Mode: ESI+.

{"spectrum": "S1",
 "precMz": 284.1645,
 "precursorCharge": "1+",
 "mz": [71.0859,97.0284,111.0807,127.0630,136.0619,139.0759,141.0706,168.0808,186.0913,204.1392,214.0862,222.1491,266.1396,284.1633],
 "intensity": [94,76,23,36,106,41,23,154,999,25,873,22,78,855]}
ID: The ion is C18H22NO2+. (p = 0.99). Retention 176 s.
Peak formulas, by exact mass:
  71.0859 = C5H11+
  97.0284 = C5H5O2+
  139.0759 = C8H11O2+
  168.0808 = C12H10N+
  186.0913 = C12H12NO+ (loss of C6H10O)
  214.0862 = C13H12NO2+ (loss of C5H10)
  284.1633 = C18H22NO2+ (precursor)

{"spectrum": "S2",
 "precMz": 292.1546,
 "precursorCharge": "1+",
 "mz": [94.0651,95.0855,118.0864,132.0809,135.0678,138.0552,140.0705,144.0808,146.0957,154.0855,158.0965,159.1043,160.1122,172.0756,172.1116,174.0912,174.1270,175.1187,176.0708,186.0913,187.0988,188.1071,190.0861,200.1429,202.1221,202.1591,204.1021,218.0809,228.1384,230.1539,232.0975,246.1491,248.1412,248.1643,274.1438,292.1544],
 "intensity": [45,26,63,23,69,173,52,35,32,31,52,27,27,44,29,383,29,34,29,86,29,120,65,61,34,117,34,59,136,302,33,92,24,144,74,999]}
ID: The ion is C16H22NO4+. (p = 0.99). Retention 176 s.
Peak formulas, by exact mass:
  94.0651 = C6H8N+
  95.0855 = C7H11+
  118.0864 = C5H12NO2+
  132.0809 = C9H10N+
  135.0678 = C8H9NO+•
  138.0552 = C7H8NO2+
  140.0705 = C7H10NO2+
  144.0808 = C10H10N+
  146.0957 = C10H12N+
  154.0855 = C8H12NO2+
  158.0965 = C11H12N+
  160.1122 = C11H14N+
  172.0756 = C11H10NO+
  172.1116 = C12H14N+
  174.0912 = C11H12NO+
  174.1270 = C12H16N+
  176.0708 = C10H10NO2+
  186.0913 = C12H12NO+
  188.1071 = C12H14NO+
  190.0861 = C11H12NO2+
  200.1429 = C14H18N+ (loss of C2H4O4)
  202.1221 = C13H16NO+ (loss of C3H6O3)
  202.1591 = C14H20N+ (loss of C2H2O4)
  204.1021 = C12H14NO2+ (loss of C4H8O2)
  218.0809 = C12H12NO3+ (loss of C4H10O)
  228.1384 = C15H18NO+ (loss of CH2O2 + H2O)
  230.1539 = C15H20NO+ (loss of CH2O3)
  232.0975 = C13H14NO3+ (loss of C3H8O)
  246.1491 = C15H20NO2+ (loss of CH2O2)
  248.1643 = C15H22NO2+ (loss of CO2)
  274.1438 = C16H20NO3+ (loss of H2O)
  292.1544 = C16H22NO4+ (precursor)

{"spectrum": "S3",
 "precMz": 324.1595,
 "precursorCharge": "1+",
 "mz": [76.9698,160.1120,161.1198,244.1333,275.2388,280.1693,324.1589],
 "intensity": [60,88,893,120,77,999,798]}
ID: Precursor ion composition C20H22NO3+; no structure assigned. Retention 178 s.
Peak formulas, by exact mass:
  160.1120 = C11H14N+
  161.1198 = C11H15N+•
  244.1333 = C15H18NO2+ (loss of C5H4O)
  280.1693 = C19H22NO+ (loss of CO2)
  324.1589 = C20H22NO3+ (precursor)

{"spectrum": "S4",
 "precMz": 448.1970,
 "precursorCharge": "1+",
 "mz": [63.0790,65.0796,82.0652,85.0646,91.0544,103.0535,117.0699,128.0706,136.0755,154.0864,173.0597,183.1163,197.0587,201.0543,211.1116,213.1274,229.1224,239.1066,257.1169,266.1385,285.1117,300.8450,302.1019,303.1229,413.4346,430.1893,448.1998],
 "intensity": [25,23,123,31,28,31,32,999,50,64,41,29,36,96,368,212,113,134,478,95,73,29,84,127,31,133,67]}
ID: Tentative composition C23H30NO8+. (p = 0.88). Retention 178 s.
Peak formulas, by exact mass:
  82.0652 = C5H8N+
  128.0706 = C6H10NO2+
  136.0755 = C8H10NO+
  154.0864 = C8H12NO2+
  173.0597 = C11H9O2+
  201.0543 = C12H9O3+
  211.1116 = C15H15O+
  213.1274 = C15H17O+
  229.1224 = C15H17O2+
  239.1066 = C16H15O2+
  257.1169 = C16H17O3+
  266.1385 = C14H20NO4+
  285.1117 = C17H17O4+
  302.1019 = C16H16NO5+
  303.1229 = C17H19O5+
  448.1998 = C23H30NO8+ (precursor)

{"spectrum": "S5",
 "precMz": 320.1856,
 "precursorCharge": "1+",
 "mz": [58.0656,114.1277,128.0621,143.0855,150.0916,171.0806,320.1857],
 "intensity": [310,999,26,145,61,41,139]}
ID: The ion is C18H26NO4+. (p = 0.95). Retention 181 s.
Peak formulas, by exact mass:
  58.0656 = C3H8N+
  114.1277 = C7H16N+
  143.0855 = C11H11+
  150.0916 = C9H12NO+
  171.0806 = C12H11O+
  320.1857 = C18H26NO4+ (precursor)

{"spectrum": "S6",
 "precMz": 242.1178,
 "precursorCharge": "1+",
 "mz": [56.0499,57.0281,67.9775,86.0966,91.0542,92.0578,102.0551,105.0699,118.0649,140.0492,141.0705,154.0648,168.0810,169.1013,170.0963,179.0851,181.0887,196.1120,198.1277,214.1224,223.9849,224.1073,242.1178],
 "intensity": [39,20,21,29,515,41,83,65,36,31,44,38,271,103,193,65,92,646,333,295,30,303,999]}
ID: The ion is C15H16NO2+. (p = 0.99). Retention 182 s.
Peak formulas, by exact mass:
  56.0499 = C3H6N+
  91.0542 = C7H7+
  102.0551 = C4H8NO2+
  105.0699 = C8H9+
  118.0649 = C8H8N+
  140.0492 = C10H6N+
  141.0705 = C11H9+
  154.0648 = C11H8N+ (loss of C4H8O2)
  168.0810 = C12H10N+ (loss of C3H6O2)
  169.1013 = C13H13+ (loss of C2H3NO2)
  170.0963 = C12H12N+ (loss of C3H4O2)
  179.0851 = C14H11+ (loss of CH5NO2)
  181.0887 = C13H11N+•
  196.1120 = C14H14N+ (loss of CH2O2)
  198.1277 = C14H16N+ (loss of CO2)
  214.1224 = C14H16NO+ (loss of CO)
  224.1073 = C15H14NO+ (loss of H2O)
  242.1178 = C15H16NO2+ (precursor)

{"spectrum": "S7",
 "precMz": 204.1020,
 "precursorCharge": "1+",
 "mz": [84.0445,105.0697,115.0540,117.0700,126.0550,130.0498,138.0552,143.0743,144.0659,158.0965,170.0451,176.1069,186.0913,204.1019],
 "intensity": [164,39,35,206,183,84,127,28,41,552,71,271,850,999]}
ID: The ion is C12H14NO2+. (p = 0.99). Retention 183 s.
Peak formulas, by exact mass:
  84.0445 = C4H6NO+
  105.0697 = C8H9+ (loss of C4H5NO2)
  115.0540 = C9H7+ (loss of C3H7NO2)
  117.0700 = C9H9+ (loss of C3H5NO2)
  126.0550 = C6H8NO2+ (loss of C6H6)
  138.0552 = C7H8NO2+ (loss of C5H6)
  158.0965 = C11H12N+ (loss of CH2O2)
  176.1069 = C11H14NO+ (loss of CO)
  186.0913 = C12H12NO+ (loss of H2O)
  204.1019 = C12H14NO2+ (precursor)

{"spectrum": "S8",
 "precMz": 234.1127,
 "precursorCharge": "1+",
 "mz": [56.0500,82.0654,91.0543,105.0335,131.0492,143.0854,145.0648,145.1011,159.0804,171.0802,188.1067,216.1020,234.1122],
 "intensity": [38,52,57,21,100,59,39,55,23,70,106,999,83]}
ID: Likely formula C13H15NO3 ([M+H]+, ion C13H16NO3+). (p = 0.86). Retention 184 s.
Peak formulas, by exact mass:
  82.0654 = C5H8N+
  91.0543 = C7H7+
  131.0492 = C9H7O+
  143.0854 = C11H11+ (loss of C2H5NO3)
  145.1011 = C11H13+ (loss of C2H3NO3)
  171.0802 = C12H11O+ (loss of CH5NO2)
  188.1067 = C12H14NO+ (loss of CH2O2)
  216.1020 = C13H14NO2+ (loss of H2O)
  234.1122 = C13H16NO3+ (precursor)

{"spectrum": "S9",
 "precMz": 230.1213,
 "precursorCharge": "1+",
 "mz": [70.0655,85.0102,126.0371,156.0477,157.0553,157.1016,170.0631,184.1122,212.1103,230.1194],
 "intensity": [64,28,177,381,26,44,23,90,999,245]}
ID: The ion is C11H20NO2S+. (p = 0.99). Retention 184 s.
Peak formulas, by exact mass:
  70.0655 = C4H8N+
  126.0371 = C6H8NS+
  156.0477 = C7H10NOS+ (loss of C4H10O)
  212.1103 = C11H18NOS+ (loss of H2O)
  230.1194 = C11H20NO2S+ (precursor)

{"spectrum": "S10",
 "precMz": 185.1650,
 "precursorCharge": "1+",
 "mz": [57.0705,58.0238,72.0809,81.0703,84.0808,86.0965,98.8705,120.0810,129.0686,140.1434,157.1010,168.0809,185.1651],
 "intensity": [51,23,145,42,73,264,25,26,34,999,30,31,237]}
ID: The ion is C10H21N2O+. (p = 1.00). Retention 184 s.
Peak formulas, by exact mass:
  57.0705 = C4H9+
  72.0809 = C4H10N+
  81.0703 = C6H9+
  84.0808 = C5H10N+
  86.0965 = C5H12N+ (loss of C5H9NO)
  140.1434 = C9H18N+ (loss of CH3NO)
  185.1651 = C10H21N2O+ (precursor)

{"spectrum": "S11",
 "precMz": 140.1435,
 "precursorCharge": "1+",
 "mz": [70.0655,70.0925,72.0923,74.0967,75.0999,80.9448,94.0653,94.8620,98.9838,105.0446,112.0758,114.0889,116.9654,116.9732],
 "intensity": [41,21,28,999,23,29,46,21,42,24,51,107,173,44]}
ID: The ion is C9H18N+. (p = 0.95). Retention 185 s.
Peak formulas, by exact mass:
  70.0655 = C4H8N+ (loss of C5H10)
  74.0967 = C4H12N+ (loss of C5H6)

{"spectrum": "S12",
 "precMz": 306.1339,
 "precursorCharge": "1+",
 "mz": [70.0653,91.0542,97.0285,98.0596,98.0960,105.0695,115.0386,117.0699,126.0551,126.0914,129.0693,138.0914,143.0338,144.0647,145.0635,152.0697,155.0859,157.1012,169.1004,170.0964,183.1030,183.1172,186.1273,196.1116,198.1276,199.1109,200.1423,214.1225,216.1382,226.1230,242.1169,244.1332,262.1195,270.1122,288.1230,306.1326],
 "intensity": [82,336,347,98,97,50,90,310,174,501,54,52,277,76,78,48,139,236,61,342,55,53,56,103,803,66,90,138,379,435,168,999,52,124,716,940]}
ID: The ion is C16H20NO5+. (p = 0.99). Retention 185 s.
Peak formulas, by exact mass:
  70.0653 = C4H8N+
  91.0542 = C7H7+
  97.0285 = C5H5O2+
  98.0596 = C5H8NO+
  98.0960 = C6H12N+
  105.0695 = C8H9+
  115.0386 = C5H7O3+
  117.0699 = C9H9+
  126.0551 = C6H8NO2+
  126.0914 = C7H12NO+
  129.0693 = C10H9+
  138.0914 = C8H12NO+
  143.0338 = C6H7O4+
  144.0647 = C6H10NO3+
  152.0697 = C8H10NO2+
  155.0859 = C12H11+
  157.1012 = C12H13+
  169.1004 = C13H13+
  170.0964 = C12H12N+
  183.1172 = C14H15+
  186.1273 = C13H16N+
  196.1116 = C14H14N+
  198.1276 = C14H16N+
  199.1109 = C14H15O+
  214.1225 = C14H16NO+ (loss of C2H4O4)
  216.1382 = C14H18NO+ (loss of C2H2O4)
  226.1230 = C15H16NO+ (loss of CH4O4)
  242.1169 = C15H16NO2+ (loss of CH2O2 + H2O)
  244.1332 = C15H18NO2+ (loss of CH2O3)
  270.1122 = C16H16NO3+ (loss of 2 H2O)
  288.1230 = C16H18NO4+ (loss of H2O)
  306.1326 = C16H20NO5+ (precursor)

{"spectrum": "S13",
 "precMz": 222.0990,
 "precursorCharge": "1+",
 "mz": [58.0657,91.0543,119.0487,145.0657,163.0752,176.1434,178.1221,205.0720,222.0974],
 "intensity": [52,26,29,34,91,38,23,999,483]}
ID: The ion is C9H12N5O2+. (p = 0.92). Retention 186 s.
Peak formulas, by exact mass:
  58.0657 = C3H8N+
  205.0720 = C9H9N4O2+ (loss of NH3)
  222.0974 = C9H12N5O2+ (precursor)

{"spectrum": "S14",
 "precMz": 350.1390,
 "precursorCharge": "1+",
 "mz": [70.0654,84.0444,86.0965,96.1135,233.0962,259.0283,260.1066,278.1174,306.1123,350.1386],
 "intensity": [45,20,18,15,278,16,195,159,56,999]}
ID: Tentative composition C21H20NO4+. (p = 0.73). Retention 186 s.
Peak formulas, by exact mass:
  70.0654 = C4H8N+
  84.0444 = C4H6NO+
  86.0965 = C5H12N+
  233.0962 = C17H13O+
  260.1066 = C18H14NO+ (loss of C3H6O3)
  278.1174 = C18H16NO2+ (loss of C3H4O2)
  306.1123 = C19H16NO3+ (loss of C2H4O)
  350.1386 = C21H20NO4+ (precursor)

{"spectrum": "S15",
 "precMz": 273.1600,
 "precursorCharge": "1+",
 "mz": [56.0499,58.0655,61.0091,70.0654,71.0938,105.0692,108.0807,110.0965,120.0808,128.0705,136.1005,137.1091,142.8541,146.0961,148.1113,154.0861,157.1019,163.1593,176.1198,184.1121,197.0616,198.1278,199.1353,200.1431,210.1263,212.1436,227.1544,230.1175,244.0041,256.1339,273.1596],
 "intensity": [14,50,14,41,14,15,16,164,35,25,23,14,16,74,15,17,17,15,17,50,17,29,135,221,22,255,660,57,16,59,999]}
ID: Likely formula C16H20N2O2 ([M+H]+, ion C16H21N2O2+). (p = 0.91). Retention 187 s.
Peak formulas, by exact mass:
  58.0655 = C3H8N+
  70.0654 = C4H8N+
  110.0965 = C7H12N+
  120.0808 = C8H10N+
  146.0961 = C10H12N+
  184.1121 = C13H14N+ (loss of C3H7NO2)
  198.1278 = C14H16N+ (loss of C2H5NO2)
  199.1353 = C14H17N+•
  200.1431 = C14H18N+ (loss of C2H3NO2)
  212.1436 = C15H18N+ (loss of CH3NO2)
  227.1544 = C15H19N2+ (loss of CH2O2)
  230.1175 = C14H16NO2+ (loss of C2H5N)
  256.1339 = C16H18NO2+ (loss of NH3)
  273.1596 = C16H21N2O2+ (precursor)

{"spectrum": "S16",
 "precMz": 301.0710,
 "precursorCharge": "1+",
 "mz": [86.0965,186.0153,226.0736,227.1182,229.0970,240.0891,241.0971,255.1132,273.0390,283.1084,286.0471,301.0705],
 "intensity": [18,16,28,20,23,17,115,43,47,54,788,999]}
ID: The ion is C16H13O6+. (p = 0.91). Retention 187 s.
Peak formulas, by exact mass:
  273.0390 = C14H9O6+ (loss of C2H4)
  286.0471 = C15H10O6+•
  301.0705 = C16H13O6+ (precursor)

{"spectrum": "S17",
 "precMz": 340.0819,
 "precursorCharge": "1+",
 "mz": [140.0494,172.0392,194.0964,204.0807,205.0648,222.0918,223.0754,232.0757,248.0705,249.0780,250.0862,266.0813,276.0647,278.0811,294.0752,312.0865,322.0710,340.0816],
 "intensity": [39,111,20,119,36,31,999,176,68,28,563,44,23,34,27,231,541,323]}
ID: Likely formula C18H13NO6 ([M+H]+, ion C18H14NO6+). (p = 0.86). Retention 187 s.
Peak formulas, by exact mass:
  172.0392 = C10H6NO2+
  204.0807 = C15H10N+
  223.0754 = C15H11O2+
  232.0757 = C16H10NO+
  248.0705 = C16H10NO2+ (loss of C2H4O4)
  250.0862 = C16H12NO2+ (loss of C2H2O4)
  266.0813 = C16H12NO3+ (loss of C2H2O3)
  312.0865 = C17H14NO5+ (loss of CO)
  322.0710 = C18H12NO5+ (loss of H2O)
  340.0816 = C18H14NO6+ (precursor)
Ranked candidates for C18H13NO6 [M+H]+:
  19% O=C(O)c1ccc2c(c1)C(=O)N(C(Cc1ccccc1)C(=O)O)C2=O
  10% 3,4-bis(4-hydroxyphenyl)-1H-pyrrole-2,5-dicarboxylic acid, O=C(O)c1[nH]c(C(=O)O)c(-c2ccc(O)cc2)c1-c1ccc(O)cc1
  71% something else

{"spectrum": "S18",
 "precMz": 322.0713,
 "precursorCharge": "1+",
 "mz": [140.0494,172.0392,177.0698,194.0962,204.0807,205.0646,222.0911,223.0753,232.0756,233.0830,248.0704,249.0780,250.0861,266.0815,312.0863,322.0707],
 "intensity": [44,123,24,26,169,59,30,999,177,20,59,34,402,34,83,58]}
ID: The ion is C18H12NO5+. (p = 0.91). Retention 188 s.
Peak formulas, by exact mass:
  140.0494 = C10H6N+
  172.0392 = C10H6NO2+
  204.0807 = C15H10N+
  205.0646 = C15H9O+
  223.0753 = C15H11O2+ (loss of C3HNO3)
  232.0756 = C16H10NO+ (loss of C2H2O4)
  248.0704 = C16H10NO2+ (loss of C2H2O3)
  250.0861 = C16H12NO2+ (loss of C2O3)
  322.0707 = C18H12NO5+ (precursor)

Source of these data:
Source given for the study: environmental samples
Instrument: Q Exactive
This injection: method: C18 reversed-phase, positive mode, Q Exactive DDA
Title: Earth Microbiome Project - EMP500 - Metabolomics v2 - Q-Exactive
